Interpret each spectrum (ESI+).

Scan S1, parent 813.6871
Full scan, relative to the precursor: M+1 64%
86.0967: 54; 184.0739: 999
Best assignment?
SM 42:2;O2, C47H93N2O6P, [M+H]+; sphingomyelin by its class-specific fragments. Eluted at 6.7 min. CE 30.
Assigned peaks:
  184.0739 = C5H15NO4P+
  86.0967 = C5H12N+

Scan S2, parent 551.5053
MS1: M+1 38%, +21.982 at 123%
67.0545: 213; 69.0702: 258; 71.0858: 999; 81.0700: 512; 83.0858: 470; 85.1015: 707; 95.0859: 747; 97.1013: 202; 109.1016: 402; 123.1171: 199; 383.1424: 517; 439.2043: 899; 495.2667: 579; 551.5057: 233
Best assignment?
Ion formula C35H67O4+; adduct and structure open. Likely class: Glycerolipids. Confidence 0.98. Eluted at 6.5 min. CE 30.
Assigned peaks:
  551.5057 = precursor
  123.1171 = C9H15+
  109.1016 = C8H13+
  97.1013 = C7H13+
  95.0859 = C7H11+
  85.1015 = C6H13+
  83.0858 = C6H11+
  81.0700 = C6H9+
  71.0858 = C5H11+
  69.0702 = C5H9+
  67.0545 = C5H7+

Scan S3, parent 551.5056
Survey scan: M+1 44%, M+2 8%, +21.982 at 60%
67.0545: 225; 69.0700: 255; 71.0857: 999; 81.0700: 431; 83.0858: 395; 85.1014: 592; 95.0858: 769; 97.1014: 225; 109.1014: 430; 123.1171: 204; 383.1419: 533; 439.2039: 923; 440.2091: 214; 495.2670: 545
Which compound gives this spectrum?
Ion formula C35H67O4+; adduct and structure open. Confidence 0.98. Eluted at 6.7 min. CE 30.
Assigned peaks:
  123.1171 = C9H15+
  109.1014 = C8H13+
  97.1014 = C7H13+
  95.0858 = C7H11+
  85.1014 = C6H13+
  83.0858 = C6H11+
  81.0700 = C6H9+
  71.0857 = C5H11+
  69.0700 = C5H9+
  67.0545 = C5H7+

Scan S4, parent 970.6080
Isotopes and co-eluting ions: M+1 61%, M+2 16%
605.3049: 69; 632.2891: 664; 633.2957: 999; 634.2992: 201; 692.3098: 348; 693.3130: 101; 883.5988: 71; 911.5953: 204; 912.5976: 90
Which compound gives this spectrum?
Unknown. Eluted at 6.7 min. CE 30.

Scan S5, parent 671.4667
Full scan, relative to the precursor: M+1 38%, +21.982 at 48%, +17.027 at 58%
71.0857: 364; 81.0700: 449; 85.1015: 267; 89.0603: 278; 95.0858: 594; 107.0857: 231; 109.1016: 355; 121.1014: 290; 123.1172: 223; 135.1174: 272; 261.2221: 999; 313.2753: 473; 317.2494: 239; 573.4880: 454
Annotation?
Ion C37H68O8P+, likely [M+H]+ of C37H67O8P; structure open. Confidence 0.99. Eluted at 6.7 min. CE 30.
Assigned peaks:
  573.4880 = C37H65O4+ (loss of H3PO4)
  317.2494 = C21H33O2+
  313.2753 = C19H37O3+
  261.2221 = C18H29O+
  135.1174 = C10H15+
  123.1172 = C9H15+
  121.1014 = C9H13+
  109.1016 = C8H13+
  107.0857 = C8H11+
  95.0858 = C7H11+
  85.1015 = C6H13+
  81.0700 = C6H9+
  71.0857 = C5H11+

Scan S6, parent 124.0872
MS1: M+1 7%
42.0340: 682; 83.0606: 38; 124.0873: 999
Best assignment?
Ion C6H10N3+, likely [M+H]+ of C6H9N3; structure open. Confidence 0.92. Eluted at 6.8 min. CE 30.
Candidates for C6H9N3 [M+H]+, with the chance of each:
  0.43 2,4,6-trimethyl-1,3,5-triazine, Cc1nc(C)nc(C)n1
  0.10 3,3'-Iminobispropanenitrile, N#CCCNCCC#N
  0.03 2,5-dimethylpyrimidin-4-amine, Cc1ncc(C)c(N)n1
  0.44 not listed
Assigned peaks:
  124.0873 = precursor
  83.0606 = C4H7N2+ (loss of C2H3N)
  42.0340 = C2H4N+ (loss of C4H6N2)

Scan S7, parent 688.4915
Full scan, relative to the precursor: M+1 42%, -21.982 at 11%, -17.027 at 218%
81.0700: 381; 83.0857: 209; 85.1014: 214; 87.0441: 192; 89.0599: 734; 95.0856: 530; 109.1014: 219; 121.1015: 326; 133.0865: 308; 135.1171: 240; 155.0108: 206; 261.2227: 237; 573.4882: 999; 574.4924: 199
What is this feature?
Ion formula C37H71NO8P+; adduct and structure open. Confidence 0.97. Eluted at 6.6 min. CE 30.
Assigned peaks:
  261.2227 = C18H29O+
  155.0108 = C3H8O5P+
  135.1171 = C10H15+
  121.1015 = C9H13+
  109.1014 = C8H13+
  95.0856 = C7H11+
  87.0441 = C4H7O2+
  85.1014 = C6H13+
  83.0857 = C6H11+
  81.0700 = C6H9+

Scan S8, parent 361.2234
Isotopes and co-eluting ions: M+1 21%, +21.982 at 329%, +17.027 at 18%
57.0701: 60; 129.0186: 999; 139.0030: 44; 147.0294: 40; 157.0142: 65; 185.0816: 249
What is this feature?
Level 2: Tributyl citrate | C18H32O7 | [M+H]+ | CCCCOC(=O)CC(O)(CC(=O)OCCCC)C(=O)OCCCC. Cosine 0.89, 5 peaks. Eluted at 6.7 min. CE 30.
Assigned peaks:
  185.0816 = C9H13O4+ (loss of C9H20O3)
  157.0142 = C6H5O5+
  129.0186 = C5H5O4+
  57.0701 = C4H9+

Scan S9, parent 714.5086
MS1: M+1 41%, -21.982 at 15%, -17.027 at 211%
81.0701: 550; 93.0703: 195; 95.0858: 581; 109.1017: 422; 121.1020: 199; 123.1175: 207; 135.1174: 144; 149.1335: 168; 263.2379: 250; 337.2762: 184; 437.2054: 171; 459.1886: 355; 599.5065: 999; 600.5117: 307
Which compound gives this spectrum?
Ion formula C39H73NO8P+; adduct and structure open. Confidence 0.96. Eluted at 6.6 min. CE 30.
Assigned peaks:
  263.2379 = C18H31O+
  149.1335 = C11H17+
  135.1174 = C10H15+
  123.1175 = C9H15+
  121.1020 = C9H13+
  109.1017 = C8H13+
  95.0858 = C7H11+
  93.0703 = C7H9+
  81.0701 = C6H9+

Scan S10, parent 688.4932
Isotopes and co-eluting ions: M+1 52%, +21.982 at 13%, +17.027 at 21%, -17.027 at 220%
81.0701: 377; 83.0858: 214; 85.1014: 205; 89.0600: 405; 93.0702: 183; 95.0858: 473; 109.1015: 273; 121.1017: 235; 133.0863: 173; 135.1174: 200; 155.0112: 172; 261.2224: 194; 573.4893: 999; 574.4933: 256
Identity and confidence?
Ion formula C37H71NO8P+; adduct and structure open. Confidence 0.97. Eluted at 6.5 min. CE 30.
Assigned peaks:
  261.2224 = C18H29O+
  155.0112 = C3H8O5P+
  135.1174 = C10H15+
  121.1017 = C9H13+
  109.1015 = C8H13+
  95.0858 = C7H11+
  93.0702 = C7H9+
  85.1014 = C6H13+
  83.0858 = C6H11+
  81.0701 = C6H9+

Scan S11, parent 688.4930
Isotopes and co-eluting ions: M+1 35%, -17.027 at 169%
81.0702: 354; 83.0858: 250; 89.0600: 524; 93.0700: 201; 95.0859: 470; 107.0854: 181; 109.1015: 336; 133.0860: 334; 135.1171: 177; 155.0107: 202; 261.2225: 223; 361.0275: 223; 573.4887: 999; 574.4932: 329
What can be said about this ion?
Ion formula C37H71NO8P+; adduct and structure open. Confidence 0.97. Eluted at 6.7 min. CE 30.
Assigned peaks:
  261.2225 = C18H29O+
  155.0107 = C3H8O5P+
  135.1171 = C10H15+
  109.1015 = C8H13+
  107.0854 = C8H11+
  95.0859 = C7H11+
  93.0700 = C7H9+
  83.0858 = C6H11+
  81.0702 = C6H9+

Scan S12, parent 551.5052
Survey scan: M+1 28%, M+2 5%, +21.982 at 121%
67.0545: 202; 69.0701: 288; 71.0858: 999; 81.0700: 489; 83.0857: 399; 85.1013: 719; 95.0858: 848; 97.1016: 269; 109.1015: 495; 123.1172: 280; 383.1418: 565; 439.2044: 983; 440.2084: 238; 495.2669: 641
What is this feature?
Ion formula C35H67O4+; adduct and structure open. Confidence 0.98. Eluted at 6.6 min. CE 30.
Assigned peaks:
  123.1172 = C9H15+
  109.1015 = C8H13+
  97.1016 = C7H13+
  95.0858 = C7H11+
  85.1013 = C6H13+
  83.0857 = C6H11+
  81.0700 = C6H9+
  71.0858 = C5H11+
  69.0701 = C5H9+
  67.0545 = C5H7+

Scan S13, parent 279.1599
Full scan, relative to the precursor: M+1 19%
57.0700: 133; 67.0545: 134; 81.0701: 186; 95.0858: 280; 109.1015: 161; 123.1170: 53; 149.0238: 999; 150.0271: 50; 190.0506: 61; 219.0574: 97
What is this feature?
[M+H]+ of C16H22O4. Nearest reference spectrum Dibutyl phthalate, CCCCOC(=O)c1ccccc1C(=O)OCCCC; the fit is partial, so an isomer is as likely. Eluted at 6.7 min. CE 30.
Assigned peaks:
  149.0238 = C8H5O3+ (loss of C8H18O)
  123.1170 = C9H15+ (loss of C7H8O4)
  109.1015 = C8H13+ (loss of C8H10O4)
  95.0858 = C7H11+ (loss of C9H12O4)
  81.0701 = C6H9+ (loss of C10H14O4)
  67.0545 = C5H7+

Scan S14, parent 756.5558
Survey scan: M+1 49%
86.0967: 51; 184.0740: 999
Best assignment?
[M+H]+ of PC 34:3, C42H78NO8P (rule-based lipid annotation). Eluted at 6.7 min. CE 30.
Assigned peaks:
  184.0740 = C5H15NO4P+
  86.0967 = C5H12N+

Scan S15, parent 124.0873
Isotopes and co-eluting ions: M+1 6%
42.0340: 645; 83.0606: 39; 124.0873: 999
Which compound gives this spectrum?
Ion C6H10N3+, likely [M+H]+ of C6H9N3; structure open. Confidence 0.92. Eluted at 6.6 min. CE 30.
Candidates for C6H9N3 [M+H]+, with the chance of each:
  0.43 2,4,6-trimethyl-1,3,5-triazine, Cc1nc(C)nc(C)n1
  0.10 3,3'-Iminobispropanenitrile, N#CCCNCCC#N
  0.03 2,5-dimethylpyrimidin-4-amine, Cc1ncc(C)c(N)n1
  0.44 not listed
Assigned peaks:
  124.0873 = precursor
  83.0606 = C4H7N2+ (loss of C2H3N)
  42.0340 = C2H4N+ (loss of C4H6N2)

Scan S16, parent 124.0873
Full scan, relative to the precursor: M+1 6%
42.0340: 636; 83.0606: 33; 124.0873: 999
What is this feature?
Ion C6H10N3+, likely [M+H]+ of C6H9N3; structure open. Confidence 0.92. Eluted at 6.7 min. CE 30.
Candidates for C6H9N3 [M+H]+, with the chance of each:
  0.43 2,4,6-trimethyl-1,3,5-triazine, Cc1nc(C)nc(C)n1
  0.10 3,3'-Iminobispropanenitrile, N#CCCNCCC#N
  0.03 2,5-dimethylpyrimidin-4-amine, Cc1ncc(C)c(N)n1
  0.44 not listed
Assigned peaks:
  124.0873 = precursor
  83.0606 = C4H7N2+ (loss of C2H3N)
  42.0340 = C2H4N+ (loss of C4H6N2)

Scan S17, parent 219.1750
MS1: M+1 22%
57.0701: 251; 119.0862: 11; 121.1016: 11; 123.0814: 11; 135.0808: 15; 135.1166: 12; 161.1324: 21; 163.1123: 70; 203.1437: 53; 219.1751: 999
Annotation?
Ion formula C15H23O+; adduct and structure open. Confidence 1.00. Eluted at 6.7 min. CE 30.
Assigned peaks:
  219.1751 = precursor
  203.1437 = C14H19O+ (loss of CH4)
  163.1123 = C11H15O+ (loss of C4H8)
  161.1324 = C12H17+ (loss of C3H6O)
  135.1166 = C10H15+ (loss of C5H8O)
  135.0808 = C9H11O+ (loss of C6H12)
  123.0814 = C8H11O+ (loss of C7H12)
  121.1016 = C9H13+ (loss of C6H10O)
  119.0862 = C9H11+ (loss of C6H12O)
  57.0701 = C4H9+ (loss of C11H14O)

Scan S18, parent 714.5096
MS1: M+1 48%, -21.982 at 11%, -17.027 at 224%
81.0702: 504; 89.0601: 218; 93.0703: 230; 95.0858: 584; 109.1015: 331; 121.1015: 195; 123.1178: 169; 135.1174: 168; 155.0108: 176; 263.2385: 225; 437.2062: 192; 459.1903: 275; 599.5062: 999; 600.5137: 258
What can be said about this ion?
Ion formula C39H73NO8P+; adduct and structure open. Confidence 0.96. Eluted at 6.6 min. CE 30.
Assigned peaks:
  600.5137 = C35H71NO4P+ (loss of C4H2O4)
  263.2385 = C18H31O+
  155.0108 = C3H8O5P+
  135.1174 = C10H15+
  123.1178 = C9H15+
  121.1015 = C9H13+
  109.1015 = C8H13+
  95.0858 = C7H11+
  93.0703 = C7H9+
  81.0702 = C6H9+

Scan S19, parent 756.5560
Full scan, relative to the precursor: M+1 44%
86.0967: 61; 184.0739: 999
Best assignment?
Ion C42H79NO8P+, likely [M+H]+ of C42H78NO8P; structure open. Likely class: Glycerophospholipids. Confidence 0.95. Eluted at 6.5 min. CE 30.
Assigned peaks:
  184.0739 = C5H15NO4P+
  86.0967 = C5H12N+

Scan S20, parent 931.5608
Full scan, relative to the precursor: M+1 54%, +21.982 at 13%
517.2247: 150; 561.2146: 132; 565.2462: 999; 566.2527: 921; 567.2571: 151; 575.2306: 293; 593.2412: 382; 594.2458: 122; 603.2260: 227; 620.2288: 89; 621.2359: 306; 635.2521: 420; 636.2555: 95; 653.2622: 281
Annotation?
No annotation. Eluted at 6.7 min. CE 30.

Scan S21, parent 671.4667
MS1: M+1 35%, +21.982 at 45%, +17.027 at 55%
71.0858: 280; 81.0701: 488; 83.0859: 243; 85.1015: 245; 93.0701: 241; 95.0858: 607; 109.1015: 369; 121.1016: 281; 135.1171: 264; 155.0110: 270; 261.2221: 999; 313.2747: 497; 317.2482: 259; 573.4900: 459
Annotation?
Ion C37H68O8P+, likely [M+H]+ of C37H67O8P; structure open. Confidence 0.99. Eluted at 6.6 min. CE 30.
Assigned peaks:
  573.4900 = C37H65O4+ (loss of H3PO4)
  317.2482 = C21H33O2+
  313.2747 = C19H37O3+
  261.2221 = C18H29O+
  155.0110 = C3H8O5P+
  135.1171 = C10H15+
  121.1016 = C9H13+
  109.1015 = C8H13+
  95.0858 = C7H11+
  93.0701 = C7H9+
  85.1015 = C6H13+
  83.0859 = C6H11+
  81.0701 = C6H9+
  71.0858 = C5H11+

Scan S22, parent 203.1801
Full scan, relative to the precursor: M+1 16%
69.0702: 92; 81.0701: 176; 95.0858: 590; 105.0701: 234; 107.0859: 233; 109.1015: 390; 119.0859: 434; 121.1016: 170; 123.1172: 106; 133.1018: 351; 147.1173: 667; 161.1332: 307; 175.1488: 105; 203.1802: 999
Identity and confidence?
Ion formula C15H23+; adduct and structure open. Confidence 1.00. Eluted at 6.5 min. CE 30.
Assigned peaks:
  203.1802 = precursor
  175.1488 = C13H19+ (loss of C2H4)
  161.1332 = C12H17+ (loss of C3H6)
  147.1173 = C11H15+ (loss of C4H8)
  133.1018 = C10H13+ (loss of C5H10)
  123.1172 = C9H15+ (loss of C6H8)
  121.1016 = C9H13+ (loss of C6H10)
  119.0859 = C9H11+ (loss of C6H12)
  109.1015 = C8H13+ (loss of C7H10)
  107.0859 = C8H11+ (loss of C7H12)
  105.0701 = C8H9+ (loss of C7H14)
  95.0858 = C7H11+ (loss of C8H12)
  81.0701 = C6H9+ (loss of C9H14)
  69.0702 = C5H9+ (loss of C10H14)

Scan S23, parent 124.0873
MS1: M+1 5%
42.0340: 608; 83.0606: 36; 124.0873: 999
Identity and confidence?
Ion C6H10N3+, likely [M+H]+ of C6H9N3; structure open. Confidence 0.92. Eluted at 6.5 min. CE 30.
Candidates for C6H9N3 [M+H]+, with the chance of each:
  0.43 2,4,6-trimethyl-1,3,5-triazine, Cc1nc(C)nc(C)n1
  0.10 3,3'-Iminobispropanenitrile, N#CCCNCCC#N
  0.03 2,5-dimethylpyrimidin-4-amine, Cc1ncc(C)c(N)n1
  0.44 not listed
Assigned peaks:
  124.0873 = precursor
  83.0606 = C4H7N2+ (loss of C2H3N)
  42.0340 = C2H4N+ (loss of C4H6N2)

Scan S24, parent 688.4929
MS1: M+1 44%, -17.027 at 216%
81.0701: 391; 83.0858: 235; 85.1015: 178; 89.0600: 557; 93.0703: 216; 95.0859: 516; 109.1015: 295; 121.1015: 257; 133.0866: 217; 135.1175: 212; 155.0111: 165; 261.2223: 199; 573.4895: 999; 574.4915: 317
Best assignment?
Ion formula C37H71NO8P+; adduct and structure open. Confidence 0.97. Eluted at 6.6 min. CE 30.
Assigned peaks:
  261.2223 = C18H29O+
  155.0111 = C3H8O5P+
  135.1175 = C10H15+
  121.1015 = C9H13+
  109.1015 = C8H13+
  95.0859 = C7H11+
  93.0703 = C7H9+
  85.1015 = C6H13+
  83.0858 = C6H11+
  81.0701 = C6H9+

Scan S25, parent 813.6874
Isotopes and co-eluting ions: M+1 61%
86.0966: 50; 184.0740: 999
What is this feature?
[M+H]+ of SM 42:2;O2, C47H93N2O6P. Confidence 0.98. Eluted at 6.5 min. CE 30.
Assigned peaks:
  184.0740 = C5H15NO4P+
  86.0966 = C5H12N+

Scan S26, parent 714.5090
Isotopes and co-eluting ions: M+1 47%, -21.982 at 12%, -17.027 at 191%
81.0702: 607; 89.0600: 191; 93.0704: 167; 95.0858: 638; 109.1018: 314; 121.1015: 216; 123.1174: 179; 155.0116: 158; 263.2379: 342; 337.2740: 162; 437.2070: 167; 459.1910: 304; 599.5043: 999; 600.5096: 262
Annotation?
Ion formula C39H73NO8P+; adduct and structure open. Likely class: Glycerophospholipids. Confidence 0.96. Eluted at 6.7 min. CE 30.
Assigned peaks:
  337.2740 = C21H37O3+
  263.2379 = C18H31O+
  155.0116 = C3H8O5P+
  123.1174 = C9H15+
  121.1015 = C9H13+
  109.1018 = C8H13+
  95.0858 = C7H11+
  93.0704 = C7H9+
  81.0702 = C6H9+

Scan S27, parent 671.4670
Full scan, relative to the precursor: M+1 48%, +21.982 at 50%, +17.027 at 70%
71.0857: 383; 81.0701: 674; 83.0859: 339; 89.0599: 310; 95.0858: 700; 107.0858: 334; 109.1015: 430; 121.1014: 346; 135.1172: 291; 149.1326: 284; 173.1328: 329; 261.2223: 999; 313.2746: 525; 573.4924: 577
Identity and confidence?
Ion C37H68O8P+, likely [M+H]+ of C37H67O8P; structure open. Confidence 0.99. Eluted at 6.7 min. CE 30.
Assigned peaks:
  313.2746 = C19H37O3+
  261.2223 = C18H29O+
  173.1328 = C13H17+
  149.1326 = C11H17+
  135.1172 = C10H15+
  121.1014 = C9H13+
  109.1015 = C8H13+
  107.0858 = C8H11+
  95.0858 = C7H11+
  83.0859 = C6H11+
  81.0701 = C6H9+
  71.0857 = C5H11+

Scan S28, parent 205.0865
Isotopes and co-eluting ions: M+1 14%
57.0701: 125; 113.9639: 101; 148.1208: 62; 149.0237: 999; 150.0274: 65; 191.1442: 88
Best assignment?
Ion formula C12H13O3+; adduct and structure open. Confidence 0.99. Eluted at 6.7 min. CE 30.
Assigned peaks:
  149.0237 = C8H5O3+ (loss of C4H8)
  57.0701 = C4H9+ (loss of C8H4O3)

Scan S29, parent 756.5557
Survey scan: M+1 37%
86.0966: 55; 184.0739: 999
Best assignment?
[M+H]+ of PC 34:3, C42H78NO8P (rule-based lipid annotation). Sum composition; the individual chains are not resolved. Eluted at 6.6 min. CE 30.
Assigned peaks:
  184.0739 = C5H15NO4P+
  86.0966 = C5H12N+

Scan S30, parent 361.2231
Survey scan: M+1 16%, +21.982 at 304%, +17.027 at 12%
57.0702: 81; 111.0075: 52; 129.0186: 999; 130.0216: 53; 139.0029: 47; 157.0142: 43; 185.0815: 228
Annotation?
Neutral formula C18H32O7 ([M+H]+); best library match Tributyl citrate, SMILES CCCCOC(=O)CC(O)(CC(=O)OCCCC)C(=O)OCCCC. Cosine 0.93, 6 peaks. Eluted at 6.8 min. CE 30.
Assigned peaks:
  185.0815 = C9H13O4+ (loss of C9H20O3)
  157.0142 = C6H5O5+
  129.0186 = C5H5O4+
  111.0075 = C5H3O3+
  57.0702 = C4H9+

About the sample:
MS platform: Thermo Orbitrap Exploris 120
Study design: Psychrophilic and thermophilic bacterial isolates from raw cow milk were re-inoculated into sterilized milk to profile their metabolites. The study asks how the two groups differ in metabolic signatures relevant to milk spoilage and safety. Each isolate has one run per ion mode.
Material: sterilized milk culture
Treatment: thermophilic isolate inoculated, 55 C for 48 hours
Method: positive ion mode
Group: thermophile
Strain: isolate FR1
Title: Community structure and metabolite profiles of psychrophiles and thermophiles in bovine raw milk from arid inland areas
